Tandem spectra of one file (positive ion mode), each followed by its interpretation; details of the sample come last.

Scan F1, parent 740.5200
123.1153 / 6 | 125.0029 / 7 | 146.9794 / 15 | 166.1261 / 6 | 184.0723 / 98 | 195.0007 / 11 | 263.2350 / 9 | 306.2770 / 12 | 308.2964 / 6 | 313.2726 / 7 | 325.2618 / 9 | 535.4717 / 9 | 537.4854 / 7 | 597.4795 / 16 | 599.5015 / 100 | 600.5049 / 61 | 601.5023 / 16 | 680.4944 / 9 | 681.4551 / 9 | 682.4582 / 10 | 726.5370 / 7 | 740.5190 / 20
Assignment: Composition C41H75NO8P+; not identified further. Class: Glycerophospholipids. Retention 13.0 min.
Annotated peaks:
  740.5190 = C41H75NO8P+ (precursor)
  680.4944 = C39H71NO6P+ (C2H4O2 lost)
  600.5049 = C35H71NO4P+
  599.5015 = C39H67O4+
  537.4854 = C34H65O4+
  535.4717 = C34H63O4+
  313.2726 = C19H37O3+
  306.2770 = C20H36NO+
  263.2350 = C18H31O+
  123.1153 = C9H15+

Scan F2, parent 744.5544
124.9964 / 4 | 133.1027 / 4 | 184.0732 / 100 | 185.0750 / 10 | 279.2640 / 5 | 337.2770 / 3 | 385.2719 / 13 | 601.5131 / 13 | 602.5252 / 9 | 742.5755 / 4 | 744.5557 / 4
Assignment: Composition C41H79NO8P+; not identified further. Class: Glycerophospholipids. Retention 13.3 min.
Annotated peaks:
  744.5557 = C41H79NO8P+ (precursor)
  602.5252 = C35H73NO4P+
  601.5131 = C39H69O4+

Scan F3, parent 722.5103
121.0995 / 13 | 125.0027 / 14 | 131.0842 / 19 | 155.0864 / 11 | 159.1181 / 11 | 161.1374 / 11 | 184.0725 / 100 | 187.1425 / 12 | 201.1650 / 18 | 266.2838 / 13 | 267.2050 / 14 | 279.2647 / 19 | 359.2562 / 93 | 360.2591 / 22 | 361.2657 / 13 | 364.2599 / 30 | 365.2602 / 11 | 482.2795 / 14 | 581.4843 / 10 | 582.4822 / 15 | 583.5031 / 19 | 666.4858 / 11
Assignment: Composition C41H73NO7P+; not identified further. Class: Glycerophospholipids. Retention 13.1 min.
Annotated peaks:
  666.4858 = C38H69NO6P+ (C3H4O lost)
  583.5031 = C39H67O3+
  482.2795 = C26H43O6P+•
  359.2562 = C23H35O3+
  279.2647 = C19H35O+
  267.2050 = C13H32O3P+
  266.2838 = C18H36N+
  131.0842 = C10H11+
  121.0995 = C9H13+

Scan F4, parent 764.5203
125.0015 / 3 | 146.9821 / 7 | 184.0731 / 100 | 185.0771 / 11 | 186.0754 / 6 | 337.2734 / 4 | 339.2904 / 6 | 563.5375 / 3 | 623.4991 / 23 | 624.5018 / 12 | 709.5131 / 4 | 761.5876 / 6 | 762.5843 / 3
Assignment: Composition C43H75NO8P+; not identified further. Class: Glycerophospholipids. Retention 13.0 min.
Annotated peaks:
  709.5131 = C41H74O7P+ (C2HNO lost)
  623.4991 = C41H67O4+
  337.2734 = C21H37O3+

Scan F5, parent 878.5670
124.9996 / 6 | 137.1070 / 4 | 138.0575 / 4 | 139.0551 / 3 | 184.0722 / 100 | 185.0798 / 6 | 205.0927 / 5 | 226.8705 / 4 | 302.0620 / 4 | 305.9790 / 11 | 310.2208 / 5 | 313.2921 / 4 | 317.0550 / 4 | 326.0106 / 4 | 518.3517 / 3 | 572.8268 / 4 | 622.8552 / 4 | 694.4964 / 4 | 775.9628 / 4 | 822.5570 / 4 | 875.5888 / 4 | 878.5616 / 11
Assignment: Fragments are those of a phosphatidylcholine. Mass fits PC 44:12, C52H80NO8P, as [M+H]+. Retention 12.8 min.
Annotated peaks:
  878.5616 = C52H81NO8P+ (precursor)
  185.0798 = C9H13O4+
  124.9996 = C2H6O4P+

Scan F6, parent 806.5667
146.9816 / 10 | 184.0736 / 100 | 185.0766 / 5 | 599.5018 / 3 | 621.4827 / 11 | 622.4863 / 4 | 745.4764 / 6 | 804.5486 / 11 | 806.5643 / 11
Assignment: Ion C46H81NO8P+, likely [M+H]+ of C46H80NO8P; structure open. Class: Glycerophospholipids. Retention 13.1 min.

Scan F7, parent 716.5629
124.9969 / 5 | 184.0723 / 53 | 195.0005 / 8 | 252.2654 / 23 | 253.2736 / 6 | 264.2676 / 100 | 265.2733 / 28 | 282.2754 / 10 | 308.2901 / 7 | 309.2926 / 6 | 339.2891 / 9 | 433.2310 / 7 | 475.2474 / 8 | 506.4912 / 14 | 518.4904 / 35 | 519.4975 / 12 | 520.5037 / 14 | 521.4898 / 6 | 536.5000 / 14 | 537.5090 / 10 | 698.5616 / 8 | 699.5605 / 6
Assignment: No confident match or formula. Retention 12.8 min.

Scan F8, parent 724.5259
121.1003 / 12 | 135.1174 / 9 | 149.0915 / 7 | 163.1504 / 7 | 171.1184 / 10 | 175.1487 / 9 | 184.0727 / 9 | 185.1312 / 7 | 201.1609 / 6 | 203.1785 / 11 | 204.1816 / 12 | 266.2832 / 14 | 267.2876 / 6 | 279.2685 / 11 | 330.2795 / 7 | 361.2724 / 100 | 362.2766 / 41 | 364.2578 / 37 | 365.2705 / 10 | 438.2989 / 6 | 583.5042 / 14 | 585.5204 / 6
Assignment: Composition C41H75NO7P+; not identified further. Class: Glycerophospholipids. Retention 13.4 min.
Annotated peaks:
  585.5204 = C39H69O3+
  583.5042 = C39H67O3+
  438.2989 = C21H45NO6P+
  365.2705 = C25H35NO+•
  364.2578 = C18H39NO4P+
  361.2724 = C23H37O3+
  330.2795 = C22H36NO+
  279.2685 = C19H35O+
  266.2832 = C18H36N+
  203.1785 = C15H23+
  185.1312 = C14H17+
  135.1174 = C10H15+
  121.1003 = C9H13+

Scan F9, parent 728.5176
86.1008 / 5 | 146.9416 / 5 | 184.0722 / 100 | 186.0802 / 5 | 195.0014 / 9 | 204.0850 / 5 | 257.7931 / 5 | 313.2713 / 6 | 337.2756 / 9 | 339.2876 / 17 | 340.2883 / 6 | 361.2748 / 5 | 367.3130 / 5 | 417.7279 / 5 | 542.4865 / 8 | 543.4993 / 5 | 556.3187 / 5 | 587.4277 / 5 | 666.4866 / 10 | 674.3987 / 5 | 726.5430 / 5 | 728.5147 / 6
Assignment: [M+H]+ of PC 32:3, C40H74NO8P (rule-based lipid annotation). Retention 12.5 min.
Annotated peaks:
  728.5147 = C40H75NO8P+ (precursor)
  339.2876 = C21H39O3+
  313.2713 = C19H37O3+
  204.0850 = C8H14NO5+

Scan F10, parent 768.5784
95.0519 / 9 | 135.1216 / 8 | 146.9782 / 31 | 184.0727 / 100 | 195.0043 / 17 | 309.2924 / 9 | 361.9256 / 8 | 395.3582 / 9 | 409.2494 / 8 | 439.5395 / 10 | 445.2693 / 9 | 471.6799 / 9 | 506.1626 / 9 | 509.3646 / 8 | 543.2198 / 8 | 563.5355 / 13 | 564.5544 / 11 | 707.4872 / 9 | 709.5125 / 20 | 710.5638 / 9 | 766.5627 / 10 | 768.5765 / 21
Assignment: Unknown. Retention 12.2 min.

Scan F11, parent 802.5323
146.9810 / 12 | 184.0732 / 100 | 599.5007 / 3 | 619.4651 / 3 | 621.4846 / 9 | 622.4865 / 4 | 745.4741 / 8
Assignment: Composition C44H78NNaO8P+; not identified further. Class: Glycerophospholipids. Retention 13.2 min.
Annotated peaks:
  745.4741 = C41H71NaO8P+ (C3H7N lost)
  146.9810 = C2H5NaO4P+

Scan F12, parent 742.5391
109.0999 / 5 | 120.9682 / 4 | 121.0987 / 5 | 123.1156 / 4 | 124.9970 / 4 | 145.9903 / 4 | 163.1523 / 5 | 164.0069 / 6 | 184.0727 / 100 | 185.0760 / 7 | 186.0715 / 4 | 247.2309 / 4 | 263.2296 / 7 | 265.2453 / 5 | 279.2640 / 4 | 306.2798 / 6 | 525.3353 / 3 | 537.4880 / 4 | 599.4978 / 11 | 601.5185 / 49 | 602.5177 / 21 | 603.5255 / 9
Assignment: Composition C41H77NO8P+; not identified further. Class: Glycerophospholipids. Retention 13.4 min.
Annotated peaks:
  601.5185 = C39H69O4+
  599.4978 = C39H67O4+
  306.2798 = C20H36NO+
  123.1156 = C9H15+
  120.9682 = C2H2O4P+
  109.0999 = C8H13+

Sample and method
Organism or sample type: Mus musculus
Mass spectrometer: maXis
Study design: Control mouse dataset with aqueous (A) and organic (B) extraction fractions of numbered samples, plus chow, stool, control and QC samples. Runs are triplicate injections of each sample.
Preparation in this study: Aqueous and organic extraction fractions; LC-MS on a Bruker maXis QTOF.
Extract: aqueous
Project: Mouse dataset
Keywords: Mouse
